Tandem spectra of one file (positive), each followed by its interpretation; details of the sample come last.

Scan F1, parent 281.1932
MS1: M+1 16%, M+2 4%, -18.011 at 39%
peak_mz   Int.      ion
75.0260   73        C3H7S+
93.0365   100       C3H9OS+
95.0855   8         C7H11+
105.0698  10        C8H9+
107.0855  10        C8H11+
116.0525  19
147.1168  8         C11H15+
189.1640  10        C14H21+
263.1830  55        C17H27S+
281.1934  52        precursor
ID: Level 4: C17H29OS+. Retention time: 7.9 min. Energy setting: 35.

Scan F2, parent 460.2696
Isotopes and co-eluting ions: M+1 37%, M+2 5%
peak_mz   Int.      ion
107.0854  7         C8H11+
119.0854  100       C9H11+
135.0802  26        C9H11O+
281.1385  5         C15H21O5+
415.2118  20        C24H31O6+
ID: The ion is best explained as C26H38NO6+. Retention time: 8.1 min. Energy setting: 35.

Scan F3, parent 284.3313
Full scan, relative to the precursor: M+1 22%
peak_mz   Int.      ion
57.0699   7         C4H9+
71.0855   3         C5H11+
75.0260   1
85.1011   2         C6H13+
116.0526  1
284.3314  100       precursor
ID: The ion is C19H42N+. Likely class: Organonitrogen compounds. Confidence 1.00. Retention time: 8.6 min. Energy setting: 35.

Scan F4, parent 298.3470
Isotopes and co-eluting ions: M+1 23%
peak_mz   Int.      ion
57.0697   3         C4H9+
71.0854   1         C5H11+
73.0467   1
85.1010   1         C6H13+
267.9998  1
281.0508  1
282.0514  1
283.0315  1
284.0312  1
298.3473  100       precursor
ID: The ion is C20H44N+. Likely class: Organonitrogen compounds. Confidence 1.00. Retention time: 8.6 min. Energy setting: 35.

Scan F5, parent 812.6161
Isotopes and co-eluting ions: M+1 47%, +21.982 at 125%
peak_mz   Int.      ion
124.9998  7         C2H6O4P+
184.0736  100       C5H15NO4P+
185.0770  4
ID: Lipid PC 38:3 (C46H86NO8P, [M+H]+); chains and positions are not fixed. Confidence 0.95. Retention time: 8.8 min. Energy setting: 35.

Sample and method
Sample origin: Homo sapiens
Acquired on: Thermo Orbitrap Fusion Lumos Tribrid
Sample metadata: method: reversed-phase positive mode; material: pre-infusion CD19 CAR-T cells; clinical group: leukemia; outcome: Short term responders; sample source: CAR-T cells
Study: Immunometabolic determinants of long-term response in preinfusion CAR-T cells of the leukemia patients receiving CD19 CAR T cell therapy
